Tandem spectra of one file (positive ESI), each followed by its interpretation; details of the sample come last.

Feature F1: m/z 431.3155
strong (>30%): 431.3178 [C27H43O4+ (precursor)]
medium (5-30%): 339.2682 [C24H35O+ (loss of C3H8O3)] 321.2576 [C24H33+] 201.1637 [C15H21+] 161.1323 [C12H17+] 149.1324 [C11H17+] 147.1166 [C11H15+] 135.1166 121.1012 109.1011 [C8H13+] 107.0857 [C8H11+] 101.0597 [C5H9O2+] 95.0854 [C7H11+] 81.0700 [C6H9+]
ID: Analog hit: a known compound | CCOC(=O)CCC(C)C1CCC2C3CCC4CC(O)CCC4(C)C3CC(O)C12C | [M+H-H2O]+ | delta +27.9949 | +CO. That gives C27H43O4+. The scaffold is a hypothesis. RT 5.3 min.

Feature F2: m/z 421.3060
strong (>30%): 161.0920 [C6H13N2O3+] 144.0654 [C6H10NO3+] 115.0865 [C5H11N2O+] 56.0500 [C3H6N+]
medium (5-30%): 361.2847 [C22H37N2O2+ (loss of C2H4O2)] 261.2211 [C18H29O+] 243.2106 [C18H27+] 143.0814 [C6H11N2O2+] 121.1011 107.0854 [C8H11+] 101.0709 [C4H9N2O+] 95.0855 [C7H11+] 93.0699 [C7H9+] 81.0700 [C6H9+]
ID: Tentative composition C24H41N2O4+. RT 5.4 min.

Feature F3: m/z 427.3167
strong (>30%): 147.0762 [C5H11N2O3+] 130.0498 [C5H8NO3+] 129.0657 [C5H9N2O2+]
medium (5-30%): 409.3071 [C23H41N2O4+ (loss of H2O)] 263.2371 [C18H31O+] 109.1012 [C8H13+] 102.0549 [C4H8NO2+] 101.0709 [C4H9N2O+] 95.0855 [C7H11+] 84.0445 [C4H6NO+] 83.0605 [C4H7N2+] 81.0700 [C6H9+] 69.0702 [C5H9+]
weak (<5%): 67.0545 [C5H7+]
ID: Ion C23H43N2O5+, likely [M+H]+ of C23H42N2O5; structure open. RT 5.4 min.

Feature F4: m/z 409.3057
strong (>30%): 147.0763 [C5H11N2O3+] 130.0498 [C5H8NO3+] 129.0657 [C5H9N2O2+]
medium (5-30%): 263.2372 [C18H31O+] 133.1011 119.0854 [C9H11+] 109.1012 [C8H13+] 102.0550 [C4H8NO2+] 101.0709 [C4H9N2O+] 95.0854 [C7H11+] 84.0445 [C4H6NO+] 83.0604 [C4H7N2+] 81.0700 [C6H9+] 67.0545 [C5H7+]
ID: Ion C23H41N2O4+, likely [M+H]+ of C23H40N2O4; structure open. Class: Carboxylic acids and derivatives. RT 5.4 min.

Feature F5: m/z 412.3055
strong (>30%): 412.3055 [C23H42NO5+ (precursor)] 121.1011
medium (5-30%): 209.1898 [C14H25O+] 191.1793 [C14H23+] 135.1167 109.1012 [C8H13+] 107.0855 [C8H11+] 95.0855 [C7H11+] 93.0699 [C7H9+] 85.0648 [C5H9O+] 85.0285 [C4H5O2+] 81.0700 [C6H9+] 67.0545 [C5H7+] 60.0812 [C3H10N+]
ID: The ion is C23H42NO5+. RT 5.4 min.

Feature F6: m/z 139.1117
strong (>30%): 139.1116 [C9H15O+ (precursor)] 71.0494 [C4H7O+ (loss of C5H8)]
medium (5-30%): 121.1010 97.0647 95.0854 [C7H11+ (loss of C2H4O)] 93.0698 [C7H9+ (loss of C2H6O)] 83.0855 [C6H11+ (loss of C3H4O)] 83.0492 [C5H7O+ (loss of C4H8)] 81.0699 [C6H9+ (loss of C3H6O)] 79.0543 [C6H7+ (loss of C3H8O)] 69.0701 [C5H9+ (loss of C4H6O)] 67.0545 [C5H7+ (loss of C4H8O)] 55.0547 [C4H7+ (loss of C5H8O)]
weak (<5%): 57.0339 [C3H5O+ (loss of C6H10)]
ID: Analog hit: Linalool | C=CC(C)(O)CCC=C(C)C | [M+H]+ | delta -16.0313 | -CH4. Likely C9H14O, observed as [M+H]+. The scaffold is a hypothesis. RT 5.4 min.

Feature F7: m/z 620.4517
strong (>30%): 308.2218 [C18H30NO3+] 290.2113 [C18H28NO2+]
medium (5-30%): 620.4520 [C36H62NO7+ (precursor)] 602.4424 [C36H60NO6+ (loss of H2O)] 277.2164 [C18H29O2+] 125.0961 [C8H13O+] 97.1011 [C7H13+] 81.0700 [C6H9+] 71.0858 [C5H11+]
weak (<5%): 189.1121 99.0805 95.0853 [C7H11+] 93.0700 [C7H9+] 67.0546 [C5H7+]
ID: Tentative composition C36H62NO7+. RT 5.5 min.

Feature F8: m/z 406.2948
strong (>30%): 406.2952 [C24H40NO4+ (precursor)] 388.2846 [C24H38NO3+ (loss of H2O)] 370.2738 [C24H36NO2+ (loss of 2 H2O)] 352.2632 [C24H34NO+ (loss of 3 H2O)] 334.2527 [C24H32N+ (loss of H8O4)] 121.1011 107.0854 [C8H11+] 95.0855 [C7H11+]
medium (5-30%): 147.1167 [C11H15+] 135.1167 133.1010 119.0854 [C9H11+] 93.0698 [C7H9+] 81.0700 [C6H9+]
ID: Level 3: related to the [M+H]+ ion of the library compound, CC(CCC(=O)O)C1CCC2C3C(=O)C(O)C4CC(O)CCC4(C)C3CCC12C, with +HN -O (-0.9840 Da). Formula C24H39NO4, [M+H]+. Treat the relationship as a lead only. RT 5.5 min.

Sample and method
Source given for the study: environmental samples
Acquired on: Q Exactive
Method: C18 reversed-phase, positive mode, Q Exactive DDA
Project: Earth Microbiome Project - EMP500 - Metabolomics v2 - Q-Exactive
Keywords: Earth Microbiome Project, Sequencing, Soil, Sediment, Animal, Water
